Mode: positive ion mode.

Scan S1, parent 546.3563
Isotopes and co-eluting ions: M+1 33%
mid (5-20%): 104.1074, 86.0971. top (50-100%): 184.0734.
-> Lipid: LPC 20:3 (C28H52NO7P, [M+H]+). It comes off at 2.9 min.
Fragment ions: m/z 86.0971 C5H12N+; m/z 104.1074 C5H14NO+; m/z 184.0734 C5H15NO4P+

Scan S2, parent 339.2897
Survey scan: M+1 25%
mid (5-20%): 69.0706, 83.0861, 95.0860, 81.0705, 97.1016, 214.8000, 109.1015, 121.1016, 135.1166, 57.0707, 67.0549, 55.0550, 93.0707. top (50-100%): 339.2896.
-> Ion formula C21H39O3+; adduct and structure open. Class: Glycerolipids. It comes off at 3.7 min.
Fragment ions: m/z 55.0550 C4H7+; m/z 57.0707 C4H9+; m/z 67.0549 C5H7+; m/z 69.0706 C5H9+; m/z 81.0705 C6H9+; m/z 83.0861 C6H11+; m/z 93.0707 C7H9+; m/z 95.0860 C7H11+; m/z 97.1016 C7H13+; m/z 109.1015 C8H13+; m/z 121.1016 C9H13+; m/z 135.1166 C10H15+; m/z 339.2896 precursor

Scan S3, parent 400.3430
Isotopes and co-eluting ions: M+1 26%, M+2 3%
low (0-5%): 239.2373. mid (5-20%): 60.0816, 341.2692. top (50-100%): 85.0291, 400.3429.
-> Ion formula C23H46NO4+; adduct and structure open. Class: Fatty Acyls. It comes off at 3.0 min.
Fragment ions: m/z 60.0816 C3H10N+; m/z 85.0291 C4H5O2+; m/z 341.2692 C20H37O4+ (loss of C3H9N); m/z 400.3429 precursor

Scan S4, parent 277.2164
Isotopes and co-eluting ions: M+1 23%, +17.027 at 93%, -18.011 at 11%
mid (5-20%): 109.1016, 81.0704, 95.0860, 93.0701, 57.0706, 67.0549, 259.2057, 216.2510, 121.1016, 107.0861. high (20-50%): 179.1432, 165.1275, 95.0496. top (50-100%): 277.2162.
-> Ion formula C18H29O2+; adduct and structure open. It comes off at 3.0 min.
Fragment ions: m/z 57.0706 C4H9+; m/z 67.0549 C5H7+; m/z 81.0704 C6H9+; m/z 93.0701 C7H9+; m/z 95.0496 C6H7O+; m/z 95.0860 C7H11+; m/z 107.0861 C8H11+; m/z 109.1016 C8H13+; m/z 121.1016 C9H13+; m/z 165.1275 C11H17O+; m/z 179.1432 C12H19O+ (loss of C6H10O); m/z 259.2057 C18H27O+ (loss of H2O); m/z 277.2162 precursor

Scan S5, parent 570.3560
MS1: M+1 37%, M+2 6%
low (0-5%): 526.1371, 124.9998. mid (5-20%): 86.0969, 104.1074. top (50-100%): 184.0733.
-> Lipid: LPC 22:5 (C30H52NO7P, [M+H]+). It comes off at 2.6 min.
Fragment ions: m/z 86.0969 C5H12N+; m/z 104.1074 C5H14NO+; m/z 184.0733 C5H15NO4P+

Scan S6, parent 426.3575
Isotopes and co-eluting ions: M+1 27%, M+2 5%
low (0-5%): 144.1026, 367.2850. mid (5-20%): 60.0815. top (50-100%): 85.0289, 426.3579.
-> Ion formula C25H48NO4+; adduct and structure open. Class: Fatty Acyls. It comes off at 3.2 min.
Fragment ions: m/z 60.0815 C3H10N+; m/z 85.0289 C4H5O2+; m/z 426.3579 precursor

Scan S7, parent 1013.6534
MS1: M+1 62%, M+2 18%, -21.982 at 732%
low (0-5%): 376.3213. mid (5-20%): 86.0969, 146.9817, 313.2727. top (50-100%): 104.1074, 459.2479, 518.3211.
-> Ion formula C48H100N2NaO14P2+; adduct and structure open. Class: Glycerophospholipids. It comes off at 3.3 min.
Fragment ions: m/z 86.0969 C5H12N+; m/z 104.1074 C5H14NO+; m/z 146.9817 C2H5NaO4P+

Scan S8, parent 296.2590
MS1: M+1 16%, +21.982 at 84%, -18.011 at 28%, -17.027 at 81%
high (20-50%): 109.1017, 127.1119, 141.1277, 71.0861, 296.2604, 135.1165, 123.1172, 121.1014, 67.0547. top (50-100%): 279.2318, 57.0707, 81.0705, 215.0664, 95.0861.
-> Ion formula C18H34NO2+; adduct and structure open. It comes off at 3.9 min.
Fragment ions: m/z 57.0707 C4H9+; m/z 67.0547 C5H7+; m/z 71.0861 C5H11+; m/z 81.0705 C6H9+; m/z 95.0861 C7H11+; m/z 109.1017 C8H13+; m/z 121.1014 C9H13+; m/z 123.1172 C9H15+; m/z 127.1119 C8H15O+; m/z 135.1165 C10H15+; m/z 141.1277 C9H17O+; m/z 279.2318 C18H31O2+ (loss of NH3); m/z 296.2604 precursor

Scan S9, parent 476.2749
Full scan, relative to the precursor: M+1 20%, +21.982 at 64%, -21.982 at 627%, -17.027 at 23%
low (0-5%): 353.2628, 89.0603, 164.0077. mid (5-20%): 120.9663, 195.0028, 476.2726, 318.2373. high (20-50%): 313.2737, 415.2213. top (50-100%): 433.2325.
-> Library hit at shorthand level: LPE 16:0 | C21H44NO7P | [M+Na]+. It comes off at 3.6 min.
Fragment ions: m/z 195.0028 C3H9NaO6P+; m/z 313.2737 C19H37O3+; m/z 433.2325 C19H39NaO7P+ (loss of C2H5N); m/z 476.2726 precursor

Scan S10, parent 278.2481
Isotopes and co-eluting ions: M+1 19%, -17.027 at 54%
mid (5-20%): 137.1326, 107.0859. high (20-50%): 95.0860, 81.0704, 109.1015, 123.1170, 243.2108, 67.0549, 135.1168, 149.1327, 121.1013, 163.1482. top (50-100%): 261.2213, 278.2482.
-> Ion formula C18H32NO+; adduct and structure open. It comes off at 3.0 min.
Fragment ions: m/z 67.0549 C5H7+; m/z 81.0704 C6H9+; m/z 95.0860 C7H11+; m/z 107.0859 C8H11+; m/z 109.1015 C8H13+; m/z 121.1013 C9H13+; m/z 123.1170 C9H15+; m/z 135.1168 C10H15+; m/z 137.1326 C10H17+; m/z 149.1327 C11H17+; m/z 163.1482 C12H19+; m/z 243.2108 C18H27+ (loss of H2O + NH3); m/z 261.2213 C18H29O+ (loss of NH3); m/z 278.2482 precursor

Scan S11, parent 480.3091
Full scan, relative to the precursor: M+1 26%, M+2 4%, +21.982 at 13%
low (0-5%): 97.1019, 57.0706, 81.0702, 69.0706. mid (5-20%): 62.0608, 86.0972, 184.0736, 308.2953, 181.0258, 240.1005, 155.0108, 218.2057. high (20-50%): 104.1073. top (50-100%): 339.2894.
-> Ion formula C23H47NO7P+; adduct and structure open. Class: Glycerophospholipids. It comes off at 3.8 min.
Fragment ions: m/z 62.0608 C2H8NO+; m/z 86.0972 C5H12N+; m/z 97.1019 C7H13+; m/z 104.1073 C5H14NO+; m/z 155.0108 C3H8O5P+; m/z 181.0258 C5H10O5P+; m/z 184.0736 C5H15NO4P+; m/z 240.1005 C8H19NO5P+; m/z 308.2953 C20H38NO+; m/z 339.2894 C21H39O3+

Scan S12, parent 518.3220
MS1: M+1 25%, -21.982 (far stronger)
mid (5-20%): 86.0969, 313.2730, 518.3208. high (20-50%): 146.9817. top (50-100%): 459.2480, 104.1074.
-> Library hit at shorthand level: LPC 16:0 | C24H50NO7P | [M+Na]+. Belongs to lysophosphatidylcholine. Possibly an in-source product of S7. It comes off at 3.3 min.
Fragment ions: m/z 86.0969 C5H12N+; m/z 104.1074 C5H14NO+; m/z 146.9817 C2H5NaO4P+; m/z 459.2480 C21H41NaO7P+ (loss of C3H9N); m/z 518.3208 precursor

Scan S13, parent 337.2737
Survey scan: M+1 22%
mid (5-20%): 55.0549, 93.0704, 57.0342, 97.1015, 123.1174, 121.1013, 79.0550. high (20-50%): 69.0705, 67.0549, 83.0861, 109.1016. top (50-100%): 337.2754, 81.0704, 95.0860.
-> [M+H-H2O]+ of MG 18:2, C21H38O4. It comes off at 2.7 min.
Fragment ions: m/z 55.0549 C4H7+; m/z 57.0342 C3H5O+; m/z 67.0549 C5H7+; m/z 69.0705 C5H9+; m/z 79.0550 C6H7+; m/z 81.0704 C6H9+; m/z 83.0861 C6H11+; m/z 93.0704 C7H9+; m/z 95.0860 C7H11+; m/z 97.1015 C7H13+; m/z 109.1016 C8H13+; m/z 121.1013 C9H13+; m/z 123.1174 C9H15+; m/z 337.2754 precursor

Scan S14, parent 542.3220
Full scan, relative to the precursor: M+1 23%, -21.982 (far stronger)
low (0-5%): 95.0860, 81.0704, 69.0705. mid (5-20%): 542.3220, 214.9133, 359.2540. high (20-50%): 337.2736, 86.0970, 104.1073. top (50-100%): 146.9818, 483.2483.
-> C26H50NNaO7P+; most likely C26H50NO7P as [M+Na]+. No structure assigned. It comes off at 2.5 min.
Fragment ions: m/z 81.0704 C6H9+; m/z 86.0970 C5H12N+; m/z 95.0860 C7H11+; m/z 104.1073 C5H14NO+; m/z 146.9818 C2H5NaO4P+; m/z 483.2483 C23H41NaO7P+ (loss of C3H9N); m/z 542.3220 precursor

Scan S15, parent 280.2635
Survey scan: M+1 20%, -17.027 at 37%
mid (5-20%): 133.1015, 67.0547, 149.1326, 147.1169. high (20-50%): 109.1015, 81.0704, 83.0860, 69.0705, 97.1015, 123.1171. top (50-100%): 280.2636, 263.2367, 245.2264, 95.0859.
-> Ion formula C18H34NO+; adduct and structure open. It comes off at 2.6 min.
Fragment ions: m/z 67.0547 C5H7+; m/z 69.0705 C5H9+; m/z 81.0704 C6H9+; m/z 83.0860 C6H11+; m/z 95.0859 C7H11+; m/z 97.1015 C7H13+; m/z 109.1015 C8H13+; m/z 123.1171 C9H15+; m/z 133.1015 C10H13+; m/z 147.1169 C11H15+; m/z 149.1326 C11H17+; m/z 245.2264 C18H29+ (loss of H2O + NH3); m/z 263.2367 C18H31O+ (loss of NH3); m/z 280.2636 precursor

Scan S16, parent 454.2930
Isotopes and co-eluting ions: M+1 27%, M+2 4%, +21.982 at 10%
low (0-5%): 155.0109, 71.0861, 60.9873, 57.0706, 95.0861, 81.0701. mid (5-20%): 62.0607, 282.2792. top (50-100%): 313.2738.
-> lysophosphatidylethanolamine; LPE 16:0; C21H44NO7P; [M+H]+. It comes off at 3.6 min.
Fragment ions: m/z 62.0607 C2H8NO+; m/z 155.0109 C3H8O5P+; m/z 282.2792 C18H36NO+; m/z 313.2738 C19H37O3+

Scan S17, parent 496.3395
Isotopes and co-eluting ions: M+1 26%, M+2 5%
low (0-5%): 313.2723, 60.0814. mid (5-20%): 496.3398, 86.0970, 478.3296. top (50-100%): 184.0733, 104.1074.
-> lysophosphatidylcholine; LPC 16:0; C24H50NO7P; [M+H]+. Branching and the place of the chain on the backbone are not determined. It comes off at 3.3 min.
Fragment ions: m/z 86.0970 C5H12N+; m/z 104.1074 C5H14NO+; m/z 184.0733 C5H15NO4P+; m/z 478.3296 C24H49NO6P+ (loss of H2O); m/z 496.3398 precursor

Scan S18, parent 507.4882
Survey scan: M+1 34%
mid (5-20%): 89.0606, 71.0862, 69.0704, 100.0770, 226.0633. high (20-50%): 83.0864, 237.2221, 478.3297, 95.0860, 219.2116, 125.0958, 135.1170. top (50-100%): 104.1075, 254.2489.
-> Tentative composition C32H63N2O2+. Another ion of the same compound would help confirm this. It comes off at 3.3 min.
Fragment ions: m/z 69.0704 C5H9+; m/z 71.0862 C5H11+; m/z 83.0864 C6H11+; m/z 95.0860 C7H11+; m/z 100.0770 C5H10NO+; m/z 104.1075 C5H14NO+; m/z 125.0958 C8H13O+; m/z 135.1170 C10H15+; m/z 219.2116 C16H27+; m/z 237.2221 C16H29O+; m/z 254.2489 C16H32NO+

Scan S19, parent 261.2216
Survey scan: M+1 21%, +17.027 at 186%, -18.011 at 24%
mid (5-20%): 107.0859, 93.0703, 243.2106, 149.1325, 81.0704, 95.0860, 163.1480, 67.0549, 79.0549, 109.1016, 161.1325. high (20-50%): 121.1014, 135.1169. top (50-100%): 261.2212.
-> Ion formula C18H29O+; adduct and structure open. It comes off at 3.0 min.
Fragment ions: m/z 67.0549 C5H7+; m/z 79.0549 C6H7+; m/z 81.0704 C6H9+; m/z 93.0703 C7H9+; m/z 95.0860 C7H11+; m/z 107.0859 C8H11+; m/z 109.1016 C8H13+; m/z 121.1014 C9H13+; m/z 135.1169 C10H15+; m/z 149.1325 C11H17+; m/z 161.1325 C12H17+; m/z 163.1480 C12H19+ (loss of C6H10O); m/z 243.2106 C18H27+ (loss of H2O); m/z 261.2212 precursor

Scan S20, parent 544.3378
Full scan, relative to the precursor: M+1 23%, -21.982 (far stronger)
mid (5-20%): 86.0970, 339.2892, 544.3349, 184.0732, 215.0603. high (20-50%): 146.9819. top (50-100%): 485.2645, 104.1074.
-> [M+Na]+ of LPC 18:1, C26H52NO7P; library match, given at the level the spectrum supports. Double-bond position and branching are not determined. It comes off at 3.5 min.
Fragment ions: m/z 86.0970 C5H12N+; m/z 104.1074 C5H14NO+; m/z 146.9819 C2H5NaO4P+; m/z 485.2645 C23H43NaO7P+ (loss of C3H9N); m/z 544.3349 precursor

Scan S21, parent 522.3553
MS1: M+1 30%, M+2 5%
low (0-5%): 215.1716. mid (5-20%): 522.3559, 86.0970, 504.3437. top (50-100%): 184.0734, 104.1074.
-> LPC 18:1, C26H52NO7P, [M+H]+; lysophosphatidylcholine by its class-specific fragments. It comes off at 3.4 min.
Fragment ions: m/z 86.0970 C5H12N+; m/z 104.1074 C5H14NO+; m/z 184.0734 C5H15NO4P+; m/z 522.3559 precursor

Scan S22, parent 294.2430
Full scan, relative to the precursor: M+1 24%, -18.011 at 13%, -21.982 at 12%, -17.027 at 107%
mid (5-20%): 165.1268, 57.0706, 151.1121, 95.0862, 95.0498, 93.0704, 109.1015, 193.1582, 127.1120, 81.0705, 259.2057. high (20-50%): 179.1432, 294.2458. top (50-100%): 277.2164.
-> Ion formula C18H32NO2+; adduct and structure open. It comes off at 3.1 min.
Fragment ions: m/z 57.0706 C4H9+; m/z 81.0705 C6H9+; m/z 93.0704 C7H9+; m/z 95.0498 C6H7O+; m/z 95.0862 C7H11+; m/z 109.1015 C8H13+; m/z 127.1120 C8H15O+; m/z 151.1121 C10H15O+; m/z 179.1432 C12H19O+; m/z 259.2057 C18H27O+ (loss of H2O + NH3); m/z 277.2164 C18H29O2+ (loss of NH3); m/z 294.2458 precursor

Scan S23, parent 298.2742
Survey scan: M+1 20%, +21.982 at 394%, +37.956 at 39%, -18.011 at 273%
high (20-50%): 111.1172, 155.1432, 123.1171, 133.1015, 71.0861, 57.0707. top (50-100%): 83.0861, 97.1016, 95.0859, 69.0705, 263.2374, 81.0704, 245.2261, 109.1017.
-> Ion formula C18H36NO2+; adduct and structure open. It comes off at 2.6 min.
Fragment ions: m/z 57.0707 C4H9+; m/z 69.0705 C5H9+; m/z 71.0861 C5H11+; m/z 81.0704 C6H9+; m/z 83.0861 C6H11+; m/z 95.0859 C7H11+; m/z 97.1016 C7H13+; m/z 109.1017 C8H13+; m/z 111.1172 C8H15+; m/z 123.1171 C9H15+; m/z 133.1015 C10H13+; m/z 155.1432 C10H19O+; m/z 245.2261 C18H29+ (loss of 2 H2O + NH3); m/z 263.2374 C18H31O+ (loss of H2O + NH3)

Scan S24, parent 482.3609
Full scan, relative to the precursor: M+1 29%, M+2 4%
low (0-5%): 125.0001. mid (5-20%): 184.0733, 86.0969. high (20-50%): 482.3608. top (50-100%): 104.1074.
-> LPC O-16:0, C24H52NO6P, [M+H]+ (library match). Class: ether lysophosphatidylcholine. It comes off at 4.0 min.
Fragment ions: m/z 86.0969 C5H12N+; m/z 104.1074 C5H14NO+; m/z 125.0001 C2H6O4P+; m/z 184.0733 C5H15NO4P+; m/z 482.3608 precursor

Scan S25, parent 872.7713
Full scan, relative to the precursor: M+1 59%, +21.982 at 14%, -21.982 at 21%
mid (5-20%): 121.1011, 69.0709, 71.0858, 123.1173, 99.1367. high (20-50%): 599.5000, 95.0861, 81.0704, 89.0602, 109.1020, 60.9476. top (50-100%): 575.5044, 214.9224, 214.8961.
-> C55H102NO6+; most likely C55H98O6 as [M+NH4]+. No structure assigned. Class: Glycerolipids. It comes off at 2.8 min.
Fragment ions: m/z 69.0709 C5H9+; m/z 71.0858 C5H11+; m/z 81.0704 C6H9+; m/z 95.0861 C7H11+; m/z 109.1020 C8H13+; m/z 121.1011 C9H13+; m/z 123.1173 C9H15+; m/z 575.5044 C37H67O4+

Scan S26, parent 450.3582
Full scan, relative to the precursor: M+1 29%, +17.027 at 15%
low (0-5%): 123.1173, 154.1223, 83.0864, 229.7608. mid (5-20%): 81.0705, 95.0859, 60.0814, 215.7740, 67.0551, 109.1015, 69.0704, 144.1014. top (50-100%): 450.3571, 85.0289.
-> Ion formula C27H48NO4+; adduct and structure open. Class: Fatty Acyls. It comes off at 2.7 min.
Fragment ions: m/z 60.0814 C3H10N+; m/z 67.0551 C5H7+; m/z 69.0704 C5H9+; m/z 81.0705 C6H9+; m/z 83.0864 C6H11+; m/z 85.0289 C4H5O2+; m/z 95.0859 C7H11+; m/z 109.1015 C8H13+; m/z 123.1173 C9H15+; m/z 154.1223 C9H16NO+; m/z 450.3571 precursor

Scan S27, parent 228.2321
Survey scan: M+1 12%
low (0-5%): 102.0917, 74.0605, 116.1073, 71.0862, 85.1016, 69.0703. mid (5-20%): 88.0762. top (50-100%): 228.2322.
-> Ion formula C14H30NO+; adduct and structure open. Class: Fatty Acyls. It comes off at 3.2 min.
Fragment ions: m/z 69.0703 C5H9+; m/z 71.0862 C5H11+; m/z 74.0605 C3H8NO+; m/z 85.1016 C6H13+; m/z 88.0762 C4H10NO+; m/z 102.0917 C5H12NO+; m/z 116.1073 C6H14NO+; m/z 228.2322 precursor

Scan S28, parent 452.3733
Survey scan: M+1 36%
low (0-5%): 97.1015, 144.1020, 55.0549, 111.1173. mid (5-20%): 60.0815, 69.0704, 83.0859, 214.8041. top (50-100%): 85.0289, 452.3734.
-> Ion formula C27H50NO4+; adduct and structure open. Class: Fatty Acyls. It comes off at 3.5 min.
Fragment ions: m/z 60.0815 C3H10N+; m/z 69.0704 C5H9+; m/z 83.0859 C6H11+; m/z 85.0289 C4H5O2+; m/z 97.1015 C7H13+; m/z 452.3734 precursor

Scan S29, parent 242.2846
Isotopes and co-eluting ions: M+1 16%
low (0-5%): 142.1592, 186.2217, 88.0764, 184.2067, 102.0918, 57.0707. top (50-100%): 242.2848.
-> Ion formula C16H36N+; adduct and structure open. Class: Organonitrogen compounds. It comes off at 3.6 min.
Fragment ions: m/z 57.0707 C4H9+; m/z 142.1592 C9H20N+; m/z 184.2067 C12H26N+ (loss of C4H10); m/z 186.2217 C12H28N+ (loss of C4H8); m/z 242.2848 precursor

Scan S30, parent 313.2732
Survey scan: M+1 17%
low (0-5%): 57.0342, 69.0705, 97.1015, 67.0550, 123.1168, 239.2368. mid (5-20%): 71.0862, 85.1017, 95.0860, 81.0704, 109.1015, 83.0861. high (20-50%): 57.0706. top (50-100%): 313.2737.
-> Ion formula C19H37O3+; adduct and structure open. Class: Glycerolipids. Possibly formed in the source. It comes off at 3.4 min.
Fragment ions: m/z 57.0342 C3H5O+; m/z 57.0706 C4H9+; m/z 67.0550 C5H7+; m/z 69.0705 C5H9+; m/z 71.0862 C5H11+; m/z 81.0704 C6H9+; m/z 83.0861 C6H11+; m/z 85.1017 C6H13+; m/z 95.0860 C7H11+; m/z 97.1015 C7H13+; m/z 109.1015 C8H13+; m/z 123.1168 C9H15+; m/z 239.2368 C16H31O+ (loss of C3H6O2); m/z 313.2737 precursor

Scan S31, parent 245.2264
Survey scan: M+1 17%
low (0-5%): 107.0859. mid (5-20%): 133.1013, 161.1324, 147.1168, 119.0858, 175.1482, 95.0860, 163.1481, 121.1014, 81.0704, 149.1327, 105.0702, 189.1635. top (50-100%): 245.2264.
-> Ion formula C18H29+; adduct and structure open. It comes off at 2.5 min.
Fragment ions: m/z 81.0704 C6H9+; m/z 95.0860 C7H11+; m/z 105.0702 C8H9+; m/z 107.0859 C8H11+; m/z 119.0858 C9H11+; m/z 121.1014 C9H13+; m/z 133.1013 C10H13+; m/z 147.1168 C11H15+ (loss of C7H14); m/z 149.1327 C11H17+ (loss of C7H12); m/z 161.1324 C12H17+ (loss of C6H12); m/z 163.1481 C12H19+ (loss of C6H10); m/z 175.1482 C13H19+ (loss of C5H10); m/z 189.1635 C14H21+ (loss of C4H8); m/z 245.2264 precursor

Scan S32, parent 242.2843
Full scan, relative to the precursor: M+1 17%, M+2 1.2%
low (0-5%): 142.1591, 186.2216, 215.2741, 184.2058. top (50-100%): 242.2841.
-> Ion formula C16H36N+; adduct and structure open. It comes off at 2.8 min.
Fragment ions: m/z 142.1591 C9H20N+; m/z 184.2058 C12H26N+ (loss of C4H10); m/z 186.2216 C12H28N+ (loss of C4H8); m/z 242.2841 precursor

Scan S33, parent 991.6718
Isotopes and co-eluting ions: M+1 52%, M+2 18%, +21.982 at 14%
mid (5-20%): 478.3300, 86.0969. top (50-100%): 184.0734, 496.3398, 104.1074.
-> Ion formula C48H101N2O14P2+; adduct and structure open. Class: Glycerophospholipids. It comes off at 3.4 min.
Fragment ions: m/z 86.0969 C5H12N+; m/z 104.1074 C5H14NO+; m/z 184.0734 C5H15NO4P+; m/z 478.3300 C24H49NO6P+

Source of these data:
Organism or sample type: Mus musculus
Mass spectrometer: Thermo Q Exactive HF-X Orbitrap
This injection: method: reversed phase C18 lipidomics, positive/negative switching; strain: C57BL/6J; material: liver; genotype: wild type; extract: water/methanol/MTBE liquid-liquid partition; experimental factor(s): p53 +/+
Study: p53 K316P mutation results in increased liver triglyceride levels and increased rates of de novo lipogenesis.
